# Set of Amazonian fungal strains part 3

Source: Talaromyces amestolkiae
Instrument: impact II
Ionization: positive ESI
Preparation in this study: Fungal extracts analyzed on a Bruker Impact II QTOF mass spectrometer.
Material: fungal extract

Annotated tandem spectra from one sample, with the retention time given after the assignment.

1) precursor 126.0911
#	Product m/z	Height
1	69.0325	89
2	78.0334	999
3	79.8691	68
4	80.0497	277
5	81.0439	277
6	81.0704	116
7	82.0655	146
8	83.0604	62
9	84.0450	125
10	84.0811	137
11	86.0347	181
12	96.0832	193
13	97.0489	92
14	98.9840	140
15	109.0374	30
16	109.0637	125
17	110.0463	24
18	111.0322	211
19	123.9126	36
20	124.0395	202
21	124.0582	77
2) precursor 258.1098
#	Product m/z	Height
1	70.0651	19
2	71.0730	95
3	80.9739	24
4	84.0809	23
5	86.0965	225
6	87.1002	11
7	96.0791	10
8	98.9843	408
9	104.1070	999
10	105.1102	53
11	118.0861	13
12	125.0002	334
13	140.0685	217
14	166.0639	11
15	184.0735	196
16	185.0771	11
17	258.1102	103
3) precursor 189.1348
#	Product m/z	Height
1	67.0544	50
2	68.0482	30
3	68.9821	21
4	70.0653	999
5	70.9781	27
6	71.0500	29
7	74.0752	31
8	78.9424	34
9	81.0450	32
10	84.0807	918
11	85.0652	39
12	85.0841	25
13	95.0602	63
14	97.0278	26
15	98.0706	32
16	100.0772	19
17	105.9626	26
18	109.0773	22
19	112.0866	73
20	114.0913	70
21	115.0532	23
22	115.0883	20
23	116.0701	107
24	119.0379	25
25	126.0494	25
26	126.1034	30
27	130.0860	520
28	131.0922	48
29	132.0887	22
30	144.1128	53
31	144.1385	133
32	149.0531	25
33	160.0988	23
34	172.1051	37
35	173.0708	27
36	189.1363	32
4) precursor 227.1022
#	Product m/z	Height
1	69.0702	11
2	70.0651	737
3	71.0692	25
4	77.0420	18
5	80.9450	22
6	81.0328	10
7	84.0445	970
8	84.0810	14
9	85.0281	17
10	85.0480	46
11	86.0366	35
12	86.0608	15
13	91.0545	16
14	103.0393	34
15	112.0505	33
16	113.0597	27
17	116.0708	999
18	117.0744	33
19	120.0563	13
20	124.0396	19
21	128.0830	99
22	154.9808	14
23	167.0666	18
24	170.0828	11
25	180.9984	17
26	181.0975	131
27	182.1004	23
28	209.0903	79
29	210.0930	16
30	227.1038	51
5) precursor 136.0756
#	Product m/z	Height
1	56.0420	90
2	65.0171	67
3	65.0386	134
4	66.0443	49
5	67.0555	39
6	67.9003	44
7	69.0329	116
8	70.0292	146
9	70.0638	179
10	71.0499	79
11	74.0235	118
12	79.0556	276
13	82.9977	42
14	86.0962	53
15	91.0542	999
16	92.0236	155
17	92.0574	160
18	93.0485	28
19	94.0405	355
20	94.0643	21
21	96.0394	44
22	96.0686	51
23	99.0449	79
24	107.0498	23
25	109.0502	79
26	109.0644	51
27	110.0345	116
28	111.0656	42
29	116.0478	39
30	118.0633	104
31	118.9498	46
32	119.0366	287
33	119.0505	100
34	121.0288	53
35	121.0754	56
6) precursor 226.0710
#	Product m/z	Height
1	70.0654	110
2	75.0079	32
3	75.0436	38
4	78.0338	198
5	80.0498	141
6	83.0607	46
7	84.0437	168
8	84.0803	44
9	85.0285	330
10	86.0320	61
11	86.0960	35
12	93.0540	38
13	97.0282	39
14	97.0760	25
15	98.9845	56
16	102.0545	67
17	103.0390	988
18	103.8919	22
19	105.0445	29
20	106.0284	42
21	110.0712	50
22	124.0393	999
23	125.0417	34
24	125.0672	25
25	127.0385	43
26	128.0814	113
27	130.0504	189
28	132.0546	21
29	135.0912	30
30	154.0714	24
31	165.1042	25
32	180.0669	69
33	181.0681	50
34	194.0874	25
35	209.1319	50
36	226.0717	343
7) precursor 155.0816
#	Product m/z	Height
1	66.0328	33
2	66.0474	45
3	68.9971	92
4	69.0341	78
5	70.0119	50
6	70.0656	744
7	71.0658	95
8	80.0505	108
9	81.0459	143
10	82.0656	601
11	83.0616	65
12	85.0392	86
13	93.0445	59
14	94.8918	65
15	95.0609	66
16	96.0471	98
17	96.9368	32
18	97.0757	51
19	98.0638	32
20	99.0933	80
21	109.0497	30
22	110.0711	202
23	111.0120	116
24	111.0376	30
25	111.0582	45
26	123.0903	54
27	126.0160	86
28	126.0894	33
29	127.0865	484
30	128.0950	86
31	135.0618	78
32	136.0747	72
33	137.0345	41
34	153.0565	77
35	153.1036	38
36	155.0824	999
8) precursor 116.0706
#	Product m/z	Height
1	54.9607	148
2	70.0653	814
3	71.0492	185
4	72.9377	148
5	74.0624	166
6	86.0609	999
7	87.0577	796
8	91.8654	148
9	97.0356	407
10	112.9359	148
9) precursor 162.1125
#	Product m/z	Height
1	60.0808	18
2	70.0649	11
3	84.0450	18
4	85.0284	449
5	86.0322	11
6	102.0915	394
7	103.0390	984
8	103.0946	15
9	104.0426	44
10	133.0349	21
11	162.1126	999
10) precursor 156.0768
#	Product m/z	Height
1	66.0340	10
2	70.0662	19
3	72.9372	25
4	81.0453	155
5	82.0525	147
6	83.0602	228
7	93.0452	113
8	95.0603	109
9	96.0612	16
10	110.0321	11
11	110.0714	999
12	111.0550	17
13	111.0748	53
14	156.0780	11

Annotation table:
1 (126.0911): C7H12NO+; most likely C7H11NO as [M+H]+. No structure assigned. It comes off at 0.6 min.
Structure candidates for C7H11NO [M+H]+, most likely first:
  3-Quinuclidone, O=C1CN2CCC1CC2: 0.16
  5-methyl-1,3,6,6a-tetrahydrofuro[3,4-c]pyrrole, CN1C=C2COCC2C1: 0.09
  6-Acetyl-2,3,4,5-tetrahydropyridine, CC(=O)C1=NCCCC1: 0.08
  something else: 0.67
Fragment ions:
  78.0334 C5H4N+ loss of C2H8O
  80.0497 C5H6N+ loss of C2H6O
  81.0704 C6H9+ loss of CH3NO
  82.0655 C5H8N+ loss of C2H4O
  84.0450 C4H6NO+ loss of C3H6
  84.0811 C5H10N+ loss of C2H2O
2 (258.1098): [M]+, C8H21NO6P, C[N+](C)(C)CCOP(=O)(O)OCC(O)CO, Glycero-3-phosphocholine [level 2]. It comes off at 0.5 min.
Fragment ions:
  86.0965 C5H12N+
  98.9843 H4O4P+
  104.1070 C5H14NO+
  125.0002 C2H6O4P+
  184.0735 C5H15NO4P+ loss of C3H6O2
  258.1102 precursor
3 (189.1348): Ion formula C7H17N4O2+; adduct and structure open. Class: Carboxylic acids and derivatives. It comes off at 0.4 min.
Fragment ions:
  67.0544 C5H7+
  70.0653 C4H8N+
  84.0807 C5H10N+
  95.0602 C5H7N2+ loss of C2H10N2O2
  112.0866 C5H10N3+ loss of C2H7NO2
  114.0913 C6H12NO+ loss of CH5N3O
  116.0701 C5H10NO2+ loss of C2H7N3
  130.0860 C6H12NO2+ loss of CH5N3
  144.1128 C6H14N3O+ loss of CH3NO
  189.1363 precursor
4 (227.1022): Level 2: PyroGlu-Pro | C10H14N2O4 | [M+H]+ | O=C1CCC(C(=O)N2CCCC2C(=O)O)N1. It comes off at 1.0 min.
Fragment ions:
  70.0651 C4H8N+ pyrrolinium (proline/pyrrolidine immonium)
  84.0445 C4H6NO+ from *C1CCC(=O)N1
  84.0810 C5H10N+
  116.0708 C5H10NO2+
  181.0975 C9H13N2O2+ loss of CH2O2
  227.1038 precursor
5 (136.0756): Ion formula C8H10NO+; adduct and structure open. It comes off at 0.7 min.
Fragment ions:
  65.0386 C5H5+ loss of C3H5NO
  69.0329 C4H5O+ loss of C4H5N
  70.0292 C3H4NO+ loss of C5H6
  71.0499 C4H7O+ loss of C4H3N
  91.0542 C7H7+ loss of CH3NO
  94.0405 C6H6O+•
  109.0644 C7H9O+ loss of HCN
6 (226.0710): Tentative composition C10H12NO5+. It comes off at 0.6 min.
Fragment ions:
  70.0654 C4H8N+
  78.0338 C5H4N+
  80.0498 C5H6N+
  84.0437 C4H6NO+
  85.0285 C4H5O2+
  102.0545 C4H8NO2+
  103.0390 C4H7O3+
  106.0284 C6H4NO+
  124.0393 C6H6NO2+
  127.0385 C6H7O3+ loss of C4H5NO2
  130.0504 C5H8NO3+ loss of C5H4O2
  226.0717 precursor
7 (155.0816): Ion formula C7H11N2O2+; adduct and structure open. It comes off at 0.8 min.
Structure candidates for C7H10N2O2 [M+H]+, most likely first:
  Cyclo-prolylglycine, O=C1NCC(=O)N2CCCC12: 0.26
  3-propan-2-ylidenepiperazine-2,5-dione, CC(C)=C1NC(=O)CNC1=O: 0.05
  3-prop-2-enylpiperazine-2,5-dione, C=CCC1NC(=O)CNC1=O: 0.03
  something else: 0.66
Fragment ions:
  68.9971 C3HO2+ loss of C4H10N2
  69.0341 C4H5O+ loss of C3H6N2O
  70.0656 C4H8N+ loss of C3H3NO2
  82.0656 C5H8N+ loss of C2H3NO2
  85.0392 C3H5N2O+ loss of C4H6O
  93.0445 C5H5N2+ loss of C2H6O2
  95.0609 C5H7N2+ loss of C2H4O2
  97.0757 C5H9N2+ loss of C2H2O2
  127.0865 C6H11N2O+ loss of CO
  155.0824 precursor
8 (116.0706): Ion formula C5H10NO2+; adduct and structure open. May be an in-source fragment. It comes off at 1.2 min.
Fragment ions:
  70.0653 C4H8N+ loss of CH2O2
  71.0492 C4H7O+ loss of CH3NO
  86.0609 C4H8NO+ loss of CH2O
9 (162.1125): Ion formula C7H16NO3+; adduct and structure open. It comes off at 0.4 min.
Fragment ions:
  85.0284 C4H5O2+ loss of C3H11NO
  102.0915 C5H12NO+ loss of C2H4O2
  103.0390 C4H7O3+ loss of C3H9N
  162.1126 precursor
10 (156.0768): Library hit: histidine; C6H9N3O2; [M+H]+; NC(Cc1cnc[nH]1)C(=O)O. It comes off at 0.4 min.
Fragment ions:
  81.0453 C4H5N2+ from *Cc1cnc[nH]1
  83.0602 C4H7N2+ from *Cc1cnc[nH]1
  93.0452 C5H5N2+ loss of CH5NO2
  95.0603 C5H7N2+ loss of CH3NO2
  110.0714 C5H8N3+ histidine immonium
  111.0550 C5H7N2O+ loss of CH3NO
  156.0780 precursor
